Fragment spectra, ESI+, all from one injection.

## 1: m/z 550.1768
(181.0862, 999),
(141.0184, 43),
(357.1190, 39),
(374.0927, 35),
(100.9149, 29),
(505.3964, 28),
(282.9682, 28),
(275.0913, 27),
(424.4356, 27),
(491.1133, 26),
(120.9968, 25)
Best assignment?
C22H32NO15+; most likely C22H28O15 as [M+NH4]+. No structure assigned. CE 20.
Peaks: 181.0862 C10H13O3+ | 141.0184 C6H5O4+

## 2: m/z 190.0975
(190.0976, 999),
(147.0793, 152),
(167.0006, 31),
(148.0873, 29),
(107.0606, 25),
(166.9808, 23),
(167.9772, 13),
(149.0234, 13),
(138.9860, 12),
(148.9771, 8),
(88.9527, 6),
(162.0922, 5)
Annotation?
Ion formula C10H12N3O+; adduct and structure open. CE 20.
Peaks: 190.0976 C10H12N3O+ precursor | 148.0873 C8H10N3+ (loss of C2H2O) | 147.0793 C8H9N3+• | 107.0606 C6H7N2+ (loss of C4H5NO)

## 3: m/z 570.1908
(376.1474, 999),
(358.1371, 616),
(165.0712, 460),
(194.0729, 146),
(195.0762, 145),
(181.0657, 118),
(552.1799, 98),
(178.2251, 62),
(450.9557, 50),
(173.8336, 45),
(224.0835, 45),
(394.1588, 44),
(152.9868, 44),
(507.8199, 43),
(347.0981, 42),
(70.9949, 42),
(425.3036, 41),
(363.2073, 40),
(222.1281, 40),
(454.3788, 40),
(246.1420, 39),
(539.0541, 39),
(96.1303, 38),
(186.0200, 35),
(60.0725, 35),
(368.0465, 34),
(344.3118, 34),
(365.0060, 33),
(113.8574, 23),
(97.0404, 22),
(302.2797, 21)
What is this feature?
Ion C27H27F3N7O2S+; neutral C27H26F3N7O2S, RDBE 17; structure open. CE 40.
Peaks: 552.1799 C27H25F3N7OS+ (loss of H2O) | 363.2073 C23H27N2O2+ | 224.0835 C10H11FN3O2+ | 195.0762 C7H13F2N2S+ | 165.0712 C10H10FO+ | 152.9868 C4HN4OS+

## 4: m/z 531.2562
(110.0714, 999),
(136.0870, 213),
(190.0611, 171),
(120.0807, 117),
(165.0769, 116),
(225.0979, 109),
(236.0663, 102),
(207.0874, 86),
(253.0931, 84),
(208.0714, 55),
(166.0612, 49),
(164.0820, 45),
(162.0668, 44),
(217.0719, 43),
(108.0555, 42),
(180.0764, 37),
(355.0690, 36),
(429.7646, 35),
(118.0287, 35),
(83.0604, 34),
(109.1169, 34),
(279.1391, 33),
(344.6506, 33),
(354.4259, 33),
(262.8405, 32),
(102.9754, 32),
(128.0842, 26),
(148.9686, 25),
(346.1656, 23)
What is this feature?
C25H35N6O7+; most likely C25H34N6O7 as [M+H]+. No structure assigned. CE 60.
Peaks: 253.0931 C10H13N4O4+ | 236.0663 C10H10N3O4+ | 208.0714 C9H10N3O3+ | 190.0611 C9H8N3O2+ | 166.0612 C7H8N3O2+ | 164.0820 C8H10N3O+ | 162.0668 C8H8N3O+ | 136.0870 C7H10N3+ | 120.0807 C8H10N+ | 110.0714 C5H8N3+ | 108.0555 C5H6N3+

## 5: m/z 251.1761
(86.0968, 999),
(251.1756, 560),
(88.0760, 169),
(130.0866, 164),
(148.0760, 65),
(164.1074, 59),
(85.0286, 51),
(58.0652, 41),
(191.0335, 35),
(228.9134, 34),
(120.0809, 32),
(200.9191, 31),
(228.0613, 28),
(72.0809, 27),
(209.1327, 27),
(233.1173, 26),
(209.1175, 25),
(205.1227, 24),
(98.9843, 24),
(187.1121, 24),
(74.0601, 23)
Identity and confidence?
Putatively Lidocaine-N-Oxide (C14H22N2O2, [M+H]+): c1(NC(=O)C[N+]([O-])(CC)CC)c(C)cccc1C. CE 25.
Peaks: 251.1756 C14H23N2O2+ precursor | 164.1074 C10H14NO+ (loss of C4H9NO) | 148.0760 C9H10NO+ (loss of C5H13NO) | 130.0866 C6H12NO2+ (loss of C8H11N) | 120.0809 C8H10N+ (loss of C6H13NO2) | 88.0760 C4H10NO+ (loss of C10H13NO) | 86.0968 C5H12N+ (loss of C9H11NO2) | 74.0601 C3H8NO+ (loss of C11H15NO) | 72.0809 C4H10N+ (loss of C10H13NO2) | 58.0652 C3H8N+ (loss of C11H15NO2)

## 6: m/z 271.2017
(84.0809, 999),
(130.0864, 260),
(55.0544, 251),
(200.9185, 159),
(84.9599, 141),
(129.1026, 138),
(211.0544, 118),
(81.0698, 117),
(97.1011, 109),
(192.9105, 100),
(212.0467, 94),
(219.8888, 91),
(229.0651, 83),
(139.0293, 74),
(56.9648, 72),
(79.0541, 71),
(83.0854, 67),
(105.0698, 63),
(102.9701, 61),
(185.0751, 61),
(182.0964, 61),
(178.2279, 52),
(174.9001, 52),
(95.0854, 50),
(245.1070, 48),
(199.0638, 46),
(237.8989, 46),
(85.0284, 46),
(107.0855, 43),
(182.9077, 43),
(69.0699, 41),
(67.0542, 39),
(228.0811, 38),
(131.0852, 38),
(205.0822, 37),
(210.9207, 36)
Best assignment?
C14H27N2O3+; most likely C14H26N2O3 as [M+H]+. No structure assigned. CE 40.
Peaks: 130.0864 C6H12NO2+ (loss of C8H15NO) | 129.1026 C6H13N2O+ (loss of C8H14O2) | 107.0855 C8H11+ (loss of C6H16N2O3) | 105.0698 C8H9+ (loss of C6H18N2O3) | 97.1011 C7H13+ (loss of C7H14N2O3) | 95.0854 C7H11+ (loss of C7H16N2O3) | 85.0284 C4H5O2+ (loss of C10H22N2O) | 84.0809 C5H10N+ (loss of C9H17NO3) | 83.0854 C6H11+ (loss of C8H16N2O3) | 81.0698 C6H9+ (loss of C8H18N2O3) | 79.0541 C6H7+ (loss of C8H20N2O3) | 69.0699 C5H9+ | 55.0544 C4H7+

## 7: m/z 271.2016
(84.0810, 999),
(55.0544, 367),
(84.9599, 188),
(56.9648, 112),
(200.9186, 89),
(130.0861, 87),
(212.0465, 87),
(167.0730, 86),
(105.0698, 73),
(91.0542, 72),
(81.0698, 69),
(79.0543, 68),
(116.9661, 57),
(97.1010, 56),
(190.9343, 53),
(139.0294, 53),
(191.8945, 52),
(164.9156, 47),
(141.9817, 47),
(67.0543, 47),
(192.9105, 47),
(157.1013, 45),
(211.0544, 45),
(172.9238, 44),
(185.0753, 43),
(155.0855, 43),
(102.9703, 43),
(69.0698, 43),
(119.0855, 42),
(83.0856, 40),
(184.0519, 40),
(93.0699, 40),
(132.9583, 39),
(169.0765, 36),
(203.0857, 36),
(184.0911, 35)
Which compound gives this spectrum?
C14H27N2O3+; most likely C14H26N2O3 as [M+H]+. No structure assigned. Class: Carboxylic acids and derivatives. CE 50.
Peaks: 157.1013 C12H13+ (loss of C2H14N2O3) | 130.0861 C6H12NO2+ (loss of C8H15NO) | 119.0855 C9H11+ (loss of C5H16N2O3) | 105.0698 C8H9+ (loss of C6H18N2O3) | 97.1010 C7H13+ (loss of C7H14N2O3) | 91.0542 C7H7+ (loss of C7H20N2O3) | 84.0810 C5H10N+ (loss of C9H17NO3) | 81.0698 C6H9+ (loss of C8H18N2O3) | 79.0543 C6H7+ (loss of C8H20N2O3) | 69.0698 C5H9+ | 67.0543 C5H7+ | 55.0544 C4H7+

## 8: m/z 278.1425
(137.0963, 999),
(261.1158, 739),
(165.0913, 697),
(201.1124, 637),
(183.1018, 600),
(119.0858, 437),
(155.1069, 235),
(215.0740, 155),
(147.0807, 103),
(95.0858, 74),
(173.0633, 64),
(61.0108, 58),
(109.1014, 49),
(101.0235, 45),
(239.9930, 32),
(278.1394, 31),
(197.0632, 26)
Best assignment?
Ion formula C12H24NO4S+; adduct and structure open. CE 25.
Peaks: 278.1394 C12H24NO4S+ precursor | 261.1158 C12H21O4S+ (loss of NH3) | 215.0740 C10H15O3S+ (loss of C2H9NO) | 201.1124 C10H17O4+ (loss of C2H7NS) | 183.1018 C10H15O3+ (loss of C2H9NOS) | 173.0633 C8H13O2S+ (loss of C4H11NO2) | 165.0913 C10H13O2+ (loss of C2H11NO2S) | 155.1069 C9H15O2+ (loss of C3H9NO2S) | 147.0807 C10H11O+ (loss of C2H13NO3S) | 137.0963 C9H13O+ (loss of C3H11NO3S) | 119.0858 C9H11+ (loss of C3H13NO4S) | 109.1014 C8H13+ (loss of C4H11NO4S) | 101.0235 C4H5O3+ (loss of C8H19NOS) | 95.0858 C7H11+ (loss of C5H13NO4S) | 61.0108 C2H5S+

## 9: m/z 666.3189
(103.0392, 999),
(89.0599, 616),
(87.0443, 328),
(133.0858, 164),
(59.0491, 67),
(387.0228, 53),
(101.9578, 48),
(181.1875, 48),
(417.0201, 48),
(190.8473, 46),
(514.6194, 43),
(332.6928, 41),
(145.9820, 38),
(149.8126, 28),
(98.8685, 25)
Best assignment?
C26H52NO18+; most likely C26H48O18 as [M+NH4]+. No structure assigned. CE 50.
Possible structures for C26H48O18 [M+NH4]+ (probability): O=C(COCCOCCOCCOCCOCCOCCOCCOCCOCCO)OC1OC(C(=O)O)C(O)C(O)C1O (in silico) 9% | O=C(O)COCCOCCOCCOCCOCCOCCOCCOCCOCCOC1OC(C(=O)O)C(O)C(O)C1O (in silico) 4% | none of these 87%
Peaks: 133.0858 C6H13O3+ | 103.0392 C4H7O3+ | 89.0599 C4H9O2+ | 87.0443 C4H7O2+ | 59.0491 C3H7O+

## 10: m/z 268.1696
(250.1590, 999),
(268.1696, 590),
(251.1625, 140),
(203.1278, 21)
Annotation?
C18H22NO+; most likely C18H21NO as [M+H]+. No structure assigned. CE 10.
Possible structures for C18H21NO [M+H]+ (probability): Azacyclonol, OC(c1ccccc1)(c1ccccc1)C1CCNCC1 47% | Pipradrol, OC(c1ccccc1)(c1ccccc1)C1CCCCN1 10% | none of these 43%
Peaks: 268.1696 C18H22NO+ precursor | 250.1590 C18H20N+ (loss of H2O)

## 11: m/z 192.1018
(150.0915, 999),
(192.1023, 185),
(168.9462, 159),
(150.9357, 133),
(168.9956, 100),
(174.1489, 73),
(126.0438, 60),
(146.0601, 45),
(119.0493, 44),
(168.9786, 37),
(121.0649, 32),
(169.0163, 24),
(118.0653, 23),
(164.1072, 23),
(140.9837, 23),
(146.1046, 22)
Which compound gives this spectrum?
Ion formula C11H14NO2+; adduct and structure open. May be an in-source fragment. CE 20.
Peaks: 192.1023 C11H14NO2+ precursor | 150.0915 C9H12NO+ (loss of C2H2O) | 146.0601 C9H8NO+ (loss of C2H6O) | 119.0493 C8H7O+ (loss of C3H7NO)

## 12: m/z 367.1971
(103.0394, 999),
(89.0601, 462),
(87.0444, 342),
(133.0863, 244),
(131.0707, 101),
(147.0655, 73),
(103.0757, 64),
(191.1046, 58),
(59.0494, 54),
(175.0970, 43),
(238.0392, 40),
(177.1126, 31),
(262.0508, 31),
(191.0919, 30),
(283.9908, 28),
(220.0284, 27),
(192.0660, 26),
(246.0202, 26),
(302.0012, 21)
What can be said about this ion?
C16H31O9+; most likely C16H30O9 as [M+H]+. No structure assigned. CE 25.
Possible structures for C16H30O9 [M+H]+ (probability): O=C1COCCOCCOCCOCCOCCOCCOCCO1 (in silico) 17% | none of these 83%
Peaks: 175.0970 C8H15O4+ (loss of C8H16O5) | 147.0655 C6H11O4+ | 133.0863 C6H13O3+ | 131.0707 C6H11O3+ | 103.0757 C5H11O2+ | 103.0394 C4H7O3+ | 89.0601 C4H9O2+ | 87.0444 C4H7O2+ | 59.0494 C3H7O+

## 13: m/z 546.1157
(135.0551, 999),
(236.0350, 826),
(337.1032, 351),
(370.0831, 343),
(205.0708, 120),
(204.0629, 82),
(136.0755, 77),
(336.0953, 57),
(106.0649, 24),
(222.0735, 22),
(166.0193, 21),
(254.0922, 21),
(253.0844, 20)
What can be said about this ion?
C22H23F3N3O8S+; most likely C22H22F3N3O8S as [M+H]+. No structure assigned. CE 50.
Possible structures for C22H22F3N3O8S [M+H]+ (probability): Cc1c(OCC(F)(F)F)ccnc1CSc1nc2ccc(OC3OC(C(=O)O)C(O)C(O)C3O)cc2[nH]1 45% | Cc1c(OCC(F)(F)F)ccnc1CSc1nc2c(OC3OC(C(=O)O)C(O)C(O)C3O)cccc2[nH]1 (in silico) 4% | Cc1c(OCC(F)(F)F)ccnc1CSc1nc2c(O)cccc2n1C1OC(C(=O)O)C(O)C(O)C1O (in silico) 3% | none of these 48%
Peaks: 205.0708 C8H13O6+ | 136.0755 C8H10NO+ | 135.0551 C7H7N2O+

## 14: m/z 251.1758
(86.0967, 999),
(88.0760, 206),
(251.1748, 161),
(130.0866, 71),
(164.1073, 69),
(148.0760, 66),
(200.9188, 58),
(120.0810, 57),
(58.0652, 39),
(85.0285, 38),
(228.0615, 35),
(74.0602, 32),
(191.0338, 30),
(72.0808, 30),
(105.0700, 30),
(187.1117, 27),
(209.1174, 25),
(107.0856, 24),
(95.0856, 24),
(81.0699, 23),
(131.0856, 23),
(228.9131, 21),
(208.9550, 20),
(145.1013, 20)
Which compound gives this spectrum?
Level 3: C14H22N2O2 | [M+H]+ | Lidocaine-N-Oxide or isomer | CC[N+]([O-])(CC)CC(=O)Nc1c(C)cccc1C. CE 30.
Peaks: 251.1748 C14H23N2O2+ precursor | 164.1073 C10H14NO+ (loss of C4H9NO) | 148.0760 C9H10NO+ (loss of C5H13NO) | 130.0866 C6H12NO2+ (loss of C8H11N) | 120.0810 C8H10N+ (loss of C6H13NO2) | 105.0700 C8H9+ (loss of C6H14N2O2) | 88.0760 C4H10NO+ (loss of C10H13NO) | 86.0967 C5H12N+ (loss of C9H11NO2) | 74.0602 C3H8NO+ (loss of C11H15NO) | 72.0808 C4H10N+ (loss of C10H13NO2) | 58.0652 C3H8N+ (loss of C11H15NO2)

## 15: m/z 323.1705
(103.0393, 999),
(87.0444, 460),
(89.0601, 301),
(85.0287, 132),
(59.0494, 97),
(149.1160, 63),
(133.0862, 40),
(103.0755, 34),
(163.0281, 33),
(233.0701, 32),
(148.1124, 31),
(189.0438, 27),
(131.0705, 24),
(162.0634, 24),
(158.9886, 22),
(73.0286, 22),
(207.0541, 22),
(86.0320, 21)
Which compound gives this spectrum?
Ion formula C14H27O8+; adduct and structure open. CE 40.
Possible structures for C14H26O8 [M+H]+ (probability): 1,4,7,10,13,16,19-heptaoxacyclohenicosan-2-one, O=C1COCCOCCOCCOCCOCCOCCO1 43% | none of these 57%
Peaks: 103.0393 C4H7O3+ | 89.0601 C4H9O2+ | 87.0444 C4H7O2+ | 85.0287 C4H5O2+ | 59.0494 C3H7O+

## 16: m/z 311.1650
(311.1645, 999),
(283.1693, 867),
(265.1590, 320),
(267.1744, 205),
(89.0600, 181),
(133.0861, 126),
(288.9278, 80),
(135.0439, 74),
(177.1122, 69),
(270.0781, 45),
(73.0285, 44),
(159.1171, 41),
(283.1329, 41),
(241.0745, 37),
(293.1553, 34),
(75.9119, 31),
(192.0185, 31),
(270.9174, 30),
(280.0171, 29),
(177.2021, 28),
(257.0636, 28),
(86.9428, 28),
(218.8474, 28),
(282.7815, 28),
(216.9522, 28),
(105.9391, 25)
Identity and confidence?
Ion formula C20H23O3+; adduct and structure open. CE 20.
Peaks: 311.1645 C20H23O3+ precursor | 283.1693 C19H23O2+ (loss of CO) | 283.1329 C18H19O3+ (loss of C2H4) | 267.1744 C19H23O+ (loss of CO2) | 265.1590 C19H21O+ (loss of CH2O2) | 159.1171 C12H15+ (loss of C8H8O3) | 135.0439 C8H7O2+ (loss of C12H16O) | 73.0285 C3H5O2+

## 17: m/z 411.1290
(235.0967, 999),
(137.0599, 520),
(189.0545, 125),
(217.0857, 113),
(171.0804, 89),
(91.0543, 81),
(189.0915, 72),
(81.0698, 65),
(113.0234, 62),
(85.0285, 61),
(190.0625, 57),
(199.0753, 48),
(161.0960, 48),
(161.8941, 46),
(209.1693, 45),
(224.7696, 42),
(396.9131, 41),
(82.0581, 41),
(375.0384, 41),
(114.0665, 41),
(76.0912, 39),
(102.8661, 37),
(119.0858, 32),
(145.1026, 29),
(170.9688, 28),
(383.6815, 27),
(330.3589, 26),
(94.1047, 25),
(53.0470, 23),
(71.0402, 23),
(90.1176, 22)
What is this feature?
C19H23O10+; most likely C19H22O10 as [M+H]+. No structure assigned. CE 50.
Peaks: 235.0967 C13H15O4+ (loss of C6H8O6) | 217.0857 C13H13O3+ (loss of C6H10O7) | 199.0753 C13H11O2+ | 189.0915 C12H13O2+ | 189.0545 C11H9O3+ | 171.0804 C12H11O+ | 161.0960 C11H13O+ | 137.0599 C8H9O2+ | 113.0234 C5H5O3+ | 91.0543 C7H7+ | 85.0285 C4H5O2+ | 81.0698 C6H9+

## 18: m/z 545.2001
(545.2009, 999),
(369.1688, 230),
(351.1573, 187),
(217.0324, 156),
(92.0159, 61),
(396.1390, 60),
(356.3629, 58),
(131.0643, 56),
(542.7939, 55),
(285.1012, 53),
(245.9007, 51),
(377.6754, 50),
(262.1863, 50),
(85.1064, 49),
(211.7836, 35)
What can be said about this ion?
Ion formula C26H34NaO11+; adduct and structure open. CE 20.
Peaks: 545.2009 C26H34NaO11+ precursor | 396.1390 C17H25NaO9+• | 369.1688 C20H26NaO5+ (loss of C6H8O6) | 351.1573 C20H24NaO4+ (loss of C6H10O7) | 217.0324 C6H10NaO7+

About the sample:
Source given for the study: Homo sapiens
Study: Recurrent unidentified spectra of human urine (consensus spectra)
